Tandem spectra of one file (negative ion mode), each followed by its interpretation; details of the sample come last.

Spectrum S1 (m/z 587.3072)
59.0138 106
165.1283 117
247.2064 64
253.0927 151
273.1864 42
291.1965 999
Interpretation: The ion is C29H47O12-. Class: Fatty Acyls. (p = 0.95). Collision energy 27.5.
Peak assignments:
59.0138 = C2H3O2-
165.1283 = C11H17O-
247.2064 = C17H27O-
253.0927 = C9H17O8-
273.1864 = C18H25O2-
291.1965 = C18H27O3-

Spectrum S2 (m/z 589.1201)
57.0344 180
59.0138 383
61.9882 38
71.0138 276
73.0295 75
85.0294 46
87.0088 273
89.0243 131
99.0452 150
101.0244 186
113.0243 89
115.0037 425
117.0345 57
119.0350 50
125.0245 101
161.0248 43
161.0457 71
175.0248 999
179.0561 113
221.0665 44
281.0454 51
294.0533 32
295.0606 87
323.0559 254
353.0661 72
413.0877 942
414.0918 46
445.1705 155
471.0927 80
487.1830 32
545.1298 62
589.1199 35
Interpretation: The ion is C27H25O15-. (p = 0.99). Collision energy 27.5.
Peak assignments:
57.0344 = C3H5O-
59.0138 = C2H3O2-
71.0138 = C3H3O2-
73.0295 = C3H5O2-
85.0294 = C4H5O2-
87.0088 = C3H3O3-
89.0243 = C3H5O3-
99.0452 = C5H7O2-
101.0244 = C4H5O3-
113.0243 = C5H5O3-
115.0037 = C4H3O4-
117.0345 = C8H5O-
119.0350 = C4H7O4-
125.0245 = C6H5O3-
161.0248 = C9H5O3-
161.0457 = C6H9O5-
175.0248 = C6H7O6-
179.0561 = C6H11O6-
221.0665 = C8H13O7-
281.0454 = C16H9O5-
295.0606 = C17H11O5-
323.0559 = C18H11O6-
353.0661 = C19H13O7-
413.0877 = C21H17O9- (loss of C6H8O6)
471.0927 = C23H19O11- (loss of C4H6O4)
545.1298 = C26H25O13- (loss of CO2)
589.1199 = C27H25O15- precursor

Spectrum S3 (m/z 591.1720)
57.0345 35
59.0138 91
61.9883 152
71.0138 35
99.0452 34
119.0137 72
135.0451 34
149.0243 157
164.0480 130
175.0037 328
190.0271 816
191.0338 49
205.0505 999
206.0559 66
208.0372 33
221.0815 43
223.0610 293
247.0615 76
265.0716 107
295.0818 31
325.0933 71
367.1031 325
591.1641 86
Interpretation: The ion is C28H31O14-. Class: Cinnamic acids and derivatives. (p = 1.00). Collision energy 27.5.
Peak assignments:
59.0138 = C2H3O2-
149.0243 = C8H5O3-
164.0480 = C9H8O3-•
190.0271 = C10H6O4-•
205.0505 = C11H9O4-
221.0815 = C12H13O4-
223.0610 = C11H11O5-
247.0615 = C13H11O5-
265.0716 = C13H13O6-
325.0933 = C15H17O8-
367.1031 = C17H19O9-

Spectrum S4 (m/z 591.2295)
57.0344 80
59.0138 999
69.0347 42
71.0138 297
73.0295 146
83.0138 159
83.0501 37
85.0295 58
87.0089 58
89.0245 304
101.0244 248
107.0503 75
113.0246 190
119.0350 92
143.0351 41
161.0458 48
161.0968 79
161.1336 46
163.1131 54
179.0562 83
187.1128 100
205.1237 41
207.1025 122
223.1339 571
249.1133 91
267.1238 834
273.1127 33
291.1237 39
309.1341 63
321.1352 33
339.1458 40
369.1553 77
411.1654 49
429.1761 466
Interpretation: The ion is C26H39O15-. (p = 0.99). Collision energy 27.5.
Peak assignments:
57.0344 = C3H5O-
59.0138 = C2H3O2-
69.0347 = C4H5O-
71.0138 = C3H3O2-
73.0295 = C3H5O2-
83.0138 = C4H3O2-
85.0295 = C4H5O2-
87.0089 = C3H3O3-
89.0245 = C3H5O3-
101.0244 = C4H5O3-
107.0503 = C7H7O-
113.0246 = C5H5O3-
119.0350 = C4H7O4-
143.0351 = C6H7O4-
161.0458 = C6H9O5-
161.0968 = C11H13O-
161.1336 = C12H17-
163.1131 = C11H15O-
179.0562 = C6H11O6-
187.1128 = C13H15O-
205.1237 = C13H17O2-
207.1025 = C12H15O3-
223.1339 = C13H19O3-
249.1133 = C14H17O4-
267.1238 = C14H19O5-
309.1341 = C16H21O6-
339.1458 = C17H23O7-
369.1553 = C18H25O8-
411.1654 = C20H27O9- (loss of C6H12O6)
429.1761 = C20H29O10- (loss of C6H10O5)

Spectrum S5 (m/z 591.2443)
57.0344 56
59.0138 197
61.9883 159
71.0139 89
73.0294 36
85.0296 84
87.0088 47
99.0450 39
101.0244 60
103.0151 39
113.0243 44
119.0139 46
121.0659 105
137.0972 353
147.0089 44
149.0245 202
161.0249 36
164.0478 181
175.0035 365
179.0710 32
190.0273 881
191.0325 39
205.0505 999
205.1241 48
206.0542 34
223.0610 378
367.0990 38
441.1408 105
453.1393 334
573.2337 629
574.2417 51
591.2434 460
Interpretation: The ion is C30H39O12-. (p = 0.99). Collision energy 27.5.
Peak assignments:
57.0344 = C3H5O-
59.0138 = C2H3O2-
71.0139 = C3H3O2-
85.0296 = C4H5O2-
87.0088 = C3H3O3-
101.0244 = C4H5O3-
113.0243 = C5H5O3-
121.0659 = C8H9O-
137.0972 = C9H13O-
149.0245 = C8H5O3-
164.0478 = C9H8O3-•
190.0273 = C10H6O4-•
205.0505 = C11H9O4-
205.1241 = C13H17O2-
223.0610 = C11H11O5-
441.1408 = C20H25O11- (loss of C10H14O)
453.1393 = C21H25O11- (loss of C9H14O)
573.2337 = C30H37O11- (loss of H2O)
591.2434 = C30H39O12- precursor

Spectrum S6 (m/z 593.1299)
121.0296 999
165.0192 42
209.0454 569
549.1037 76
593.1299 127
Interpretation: Ion C30H25O13-, likely [M-H]- of C30H26O13; structure open. (p = 0.93). Collision energy 27.5.
Peak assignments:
121.0296 = C7H5O2-
165.0192 = C8H5O4-
209.0454 = C10H9O5-
549.1037 = C28H21O12- (loss of C2H4O)
593.1299 = C30H25O13- precursor
Possible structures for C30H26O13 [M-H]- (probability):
0.29 O=C(O)c1ccc(C(=O)OCCOC(=O)c2ccc(C(=O)OCCOC(=O)c3ccc(C(=O)OCCO)cc3)cc2)cc1
0.71 none of these

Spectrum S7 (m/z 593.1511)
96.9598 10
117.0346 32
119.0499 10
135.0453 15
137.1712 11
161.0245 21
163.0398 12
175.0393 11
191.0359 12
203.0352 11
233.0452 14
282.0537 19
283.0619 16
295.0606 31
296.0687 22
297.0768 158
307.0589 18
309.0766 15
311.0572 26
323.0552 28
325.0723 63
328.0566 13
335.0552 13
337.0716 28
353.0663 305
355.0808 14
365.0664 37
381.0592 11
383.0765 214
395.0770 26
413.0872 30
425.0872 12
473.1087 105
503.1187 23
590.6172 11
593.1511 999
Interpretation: [M-H]-, C27H30O15, O=c1cc(-c2ccc(O)cc2)oc2c(C3OC(CO)C(O)C(O)C3O)c(O)c(C3OC(CO)C(O)C(O)C3O)c(O)c12, Vicenin 2 [level 2]. Compound class: Phenylpropanoids and polyketides / Flavonoids. Collision energy 27.5.
Peak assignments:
117.0346 = C8H5O-
135.0453 = C8H7O2-
161.0245 = C9H5O3-
163.0398 = C9H7O3-
191.0359 = C10H7O4-
203.0352 = C11H7O4-
283.0619 = C16H11O5-
295.0606 = C17H11O5-
297.0768 = C17H13O5-
309.0766 = C18H13O5-
311.0572 = C17H11O6-
325.0723 = C18H13O6-
337.0716 = C19H13O6-
353.0663 = C19H13O7-
365.0664 = C20H13O7-
383.0765 = C20H15O8-
395.0770 = C21H15O8- (loss of C6H14O7)
413.0872 = C21H17O9- (loss of C6H12O6)
425.0872 = C22H17O9- (loss of C5H12O6)
473.1087 = C23H21O11- (loss of C4H8O4)
503.1187 = C24H23O12- (loss of C3H6O3)
593.1511 = C27H29O15- precursor

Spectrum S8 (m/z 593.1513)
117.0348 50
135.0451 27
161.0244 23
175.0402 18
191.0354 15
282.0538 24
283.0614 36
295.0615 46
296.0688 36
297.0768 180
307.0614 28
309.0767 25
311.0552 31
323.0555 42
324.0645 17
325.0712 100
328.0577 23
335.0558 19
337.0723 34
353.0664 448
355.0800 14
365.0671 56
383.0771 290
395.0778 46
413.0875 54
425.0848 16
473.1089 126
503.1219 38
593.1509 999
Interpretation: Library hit: Vicenin 2; C27H30O15; [M-H]-; O=c1cc(-c2ccc(O)cc2)oc2c(C3OC(CO)C(O)C(O)C3O)c(O)c(C3OC(CO)C(O)C(O)C3O)c(O)c12. Compound class: Phenylpropanoids and polyketides / Flavonoids. Collision energy 27.5.
Peak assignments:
117.0348 = C8H5O-
135.0451 = C8H7O2-
161.0244 = C9H5O3-
175.0402 = C10H7O3-
191.0354 = C10H7O4-
283.0614 = C16H11O5-
295.0615 = C17H11O5-
297.0768 = C17H13O5-
307.0614 = C18H11O5-
309.0767 = C18H13O5-
323.0555 = C18H11O6-
325.0712 = C18H13O6-
335.0558 = C19H11O6-
337.0723 = C19H13O6-
353.0664 = C19H13O7-
365.0671 = C20H13O7-
383.0771 = C20H15O8-
395.0778 = C21H15O8- (loss of C6H14O7)
413.0875 = C21H17O9- (loss of C6H12O6)
473.1089 = C23H21O11- (loss of C4H8O4)
503.1219 = C24H23O12- (loss of C3H6O3)
593.1509 = C27H29O15- precursor

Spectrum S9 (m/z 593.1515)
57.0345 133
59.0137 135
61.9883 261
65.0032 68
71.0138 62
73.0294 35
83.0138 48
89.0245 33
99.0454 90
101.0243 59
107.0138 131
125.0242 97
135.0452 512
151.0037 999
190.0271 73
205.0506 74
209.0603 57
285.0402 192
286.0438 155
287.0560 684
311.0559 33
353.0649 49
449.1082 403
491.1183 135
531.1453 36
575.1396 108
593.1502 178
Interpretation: The ion is C27H29O15-. Class: Flavonoids. (p = 1.00). Collision energy 27.5.
Peak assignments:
57.0345 = C3H5O-
59.0137 = C2H3O2-
65.0032 = C4HO-
71.0138 = C3H3O2-
83.0138 = C4H3O2-
99.0454 = C5H7O2-
101.0243 = C4H5O3-
125.0242 = C6H5O3-
135.0452 = C8H7O2-
205.0506 = C11H9O4-
209.0603 = C14H9O2-
285.0402 = C15H9O6-
287.0560 = C15H11O6-
449.1082 = C21H21O11- (loss of C6H8O4)
575.1396 = C27H27O14- (loss of H2O)
593.1502 = C27H29O15- precursor

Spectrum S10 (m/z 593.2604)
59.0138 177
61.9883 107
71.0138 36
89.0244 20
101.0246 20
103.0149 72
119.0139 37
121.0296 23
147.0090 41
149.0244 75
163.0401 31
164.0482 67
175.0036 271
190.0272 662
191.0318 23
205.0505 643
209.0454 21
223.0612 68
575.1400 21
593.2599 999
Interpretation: The ion is C30H41O12-. (p = 1.00). Collision energy 27.5.
Peak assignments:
59.0138 = C2H3O2-
71.0138 = C3H3O2-
149.0244 = C8H5O3-
163.0401 = C9H7O3-
164.0482 = C9H8O3-•
190.0272 = C10H6O4-•
205.0505 = C11H9O4-
223.0612 = C11H11O5-
593.2599 = C30H41O12- precursor

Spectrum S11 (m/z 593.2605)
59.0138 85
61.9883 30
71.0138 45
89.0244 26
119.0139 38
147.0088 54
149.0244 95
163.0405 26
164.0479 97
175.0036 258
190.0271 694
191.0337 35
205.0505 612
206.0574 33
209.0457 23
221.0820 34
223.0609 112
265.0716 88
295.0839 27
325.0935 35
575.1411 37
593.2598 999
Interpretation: Ion C30H41O12-, likely [M-H]- of C30H42O12; structure open. (p = 0.99). Collision energy 27.5.
Peak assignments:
59.0138 = C2H3O2-
71.0138 = C3H3O2-
149.0244 = C8H5O3-
164.0479 = C9H8O3-•
190.0271 = C10H6O4-•
205.0505 = C11H9O4-
221.0820 = C12H13O4-
223.0609 = C11H11O5-
265.0716 = C13H13O6-
325.0935 = C15H17O8-
593.2598 = C30H41O12- precursor

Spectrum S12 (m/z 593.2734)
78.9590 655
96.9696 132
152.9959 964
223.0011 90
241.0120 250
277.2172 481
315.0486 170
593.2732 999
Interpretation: lysophosphatidylinositol; LPI 18:3; C27H47O12P; [M-H]-. Double-bond position and branching are not determined. Collision energy 27.5.
Peak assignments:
78.9590 = O3P-
96.9696 = H2O4P-
152.9959 = C3H6O5P-
223.0011 = C6H8O7P-
241.0120 = C6H10O8P-
277.2172 = C18H29O2-
315.0486 = C9H16O10P-
593.2732 = C27H46O12P- precursor

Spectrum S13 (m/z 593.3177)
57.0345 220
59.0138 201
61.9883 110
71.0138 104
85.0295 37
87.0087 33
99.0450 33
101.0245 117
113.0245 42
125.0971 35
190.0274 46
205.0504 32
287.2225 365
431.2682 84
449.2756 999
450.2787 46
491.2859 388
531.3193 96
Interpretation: The ion is C28H49O13-. (p = 0.99). Collision energy 27.5.
Peak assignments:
57.0345 = C3H5O-
59.0138 = C2H3O2-
71.0138 = C3H3O2-
101.0245 = C4H5O3-
113.0245 = C5H5O3-
287.2225 = C16H31O4-
449.2756 = C22H41O9- (loss of C6H8O4)
491.2859 = C24H43O10- (loss of C4H6O3)
531.3193 = C27H47O10- (loss of CH2O3)

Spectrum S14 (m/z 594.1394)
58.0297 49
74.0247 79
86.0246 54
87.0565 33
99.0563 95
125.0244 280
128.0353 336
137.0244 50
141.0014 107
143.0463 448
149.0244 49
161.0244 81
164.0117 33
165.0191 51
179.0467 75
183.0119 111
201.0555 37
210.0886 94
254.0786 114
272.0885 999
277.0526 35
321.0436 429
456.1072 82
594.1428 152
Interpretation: The ion is C25H28N3O12S-. Class: Carboxylic acids and derivatives. (p = 0.99). Collision energy 27.5.
Peak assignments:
58.0297 = C2H4NO-
74.0247 = C2H4NO2-
86.0246 = C3H4NO2-
99.0563 = C4H7N2O-
125.0244 = C6H5O3-
128.0353 = C5H6NO3-
137.0244 = C7H5O3-
141.0014 = C6H5O2S-
143.0463 = C5H7N2O3-
149.0244 = C8H5O3-
161.0244 = C9H5O3-
165.0191 = C8H5O4-
179.0467 = C8H7N2O3-
183.0119 = C8H7O3S-
210.0886 = C9H12N3O3-
254.0786 = C10H12N3O5-
272.0885 = C10H14N3O6-
594.1428 = C25H28N3O12S- precursor

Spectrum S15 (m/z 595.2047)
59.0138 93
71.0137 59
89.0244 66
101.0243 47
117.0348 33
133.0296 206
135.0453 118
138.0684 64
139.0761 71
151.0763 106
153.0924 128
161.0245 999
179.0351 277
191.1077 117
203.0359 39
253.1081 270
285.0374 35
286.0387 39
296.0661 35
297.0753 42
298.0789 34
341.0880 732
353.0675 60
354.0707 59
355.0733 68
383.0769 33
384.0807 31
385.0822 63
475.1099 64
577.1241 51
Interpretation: The ion is C28H35O14-. (p = 0.93). Collision energy 27.5.
Peak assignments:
59.0138 = C2H3O2-
71.0137 = C3H3O2-
89.0244 = C3H5O3-
101.0243 = C4H5O3-
133.0296 = C8H5O2-
135.0453 = C8H7O2-
139.0761 = C8H11O2-
151.0763 = C9H11O2-
153.0924 = C9H13O2-
161.0245 = C9H5O3-
179.0351 = C9H7O4-
191.1077 = C12H15O2-
253.1081 = C13H17O5-
341.0880 = C15H17O9-
475.1099 = C19H23O14- (loss of C9H12)

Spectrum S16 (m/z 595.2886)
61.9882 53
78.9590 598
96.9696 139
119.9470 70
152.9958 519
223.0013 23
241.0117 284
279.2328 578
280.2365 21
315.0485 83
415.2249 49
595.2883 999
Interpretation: lysophosphatidylinositol; LPI 18:2; C27H49O12P; [M-H]-. Collision energy 27.5.
Peak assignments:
78.9590 = O3P-
96.9696 = H2O4P-
152.9958 = C3H6O5P-
241.0117 = C6H10O8P-
279.2328 = C18H31O2-
315.0485 = C9H16O10P-
415.2249 = C21H36O6P- (loss of C6H12O6)
595.2883 = C27H48O12P- precursor

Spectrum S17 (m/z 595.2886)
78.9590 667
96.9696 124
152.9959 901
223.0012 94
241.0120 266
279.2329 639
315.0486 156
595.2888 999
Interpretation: Level 3: LPI 18:2 | C27H49O12P | [M-H]-. Collision energy 27.5.
Peak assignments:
78.9590 = O3P-
96.9696 = H2O4P-
152.9959 = C3H6O5P-
223.0012 = C6H8O7P-
241.0120 = C6H10O8P-
279.2329 = C18H31O2-
315.0486 = C9H16O10P-
595.2888 = C27H48O12P- precursor

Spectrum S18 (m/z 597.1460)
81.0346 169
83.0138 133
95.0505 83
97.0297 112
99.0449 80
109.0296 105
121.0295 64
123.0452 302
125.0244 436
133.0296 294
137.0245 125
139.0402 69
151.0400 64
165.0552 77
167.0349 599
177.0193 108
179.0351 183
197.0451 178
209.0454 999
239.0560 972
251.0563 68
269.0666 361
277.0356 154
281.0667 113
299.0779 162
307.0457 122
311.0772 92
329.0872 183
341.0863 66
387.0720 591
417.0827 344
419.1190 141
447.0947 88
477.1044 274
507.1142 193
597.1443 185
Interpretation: Ion C26H29O16-, likely [M-H]- of C26H30O16; structure open. (p = 1.00). Collision energy 27.5.
Peak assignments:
81.0346 = C5H5O-
83.0138 = C4H3O2-
95.0505 = C6H7O-
97.0297 = C5H5O2-
99.0449 = C5H7O2-
109.0296 = C6H5O2-
121.0295 = C7H5O2-
123.0452 = C7H7O2-
125.0244 = C6H5O3-
133.0296 = C8H5O2-
137.0245 = C7H5O3-
139.0402 = C7H7O3-
151.0400 = C8H7O3-
165.0552 = C9H9O3-
167.0349 = C8H7O4-
177.0193 = C9H5O4-
179.0351 = C9H7O4-
197.0451 = C9H9O5-
209.0454 = C10H9O5-
239.0560 = C11H11O6-
251.0563 = C12H11O6-
269.0666 = C12H13O7-
277.0356 = C13H9O7-
281.0667 = C13H13O7-
299.0779 = C13H15O8-
307.0457 = C14H11O8-
311.0772 = C14H15O8-
329.0872 = C14H17O9-
387.0720 = C19H15O9-
417.0827 = C20H17O10- (loss of C6H12O6)
419.1190 = C17H23O12- (loss of C9H6O4)
447.0947 = C21H19O11- (loss of C5H10O5)
477.1044 = C22H21O12- (loss of C4H8O4)
507.1142 = C23H23O13- (loss of C3H6O3)
597.1443 = C26H29O16- precursor

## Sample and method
Organism listed for the study: Pinellia ternata
Mass spectrometer: Q Exactive
Title: Reference metabolome of Pinellia ternata, several tissues, redundant spectra removed
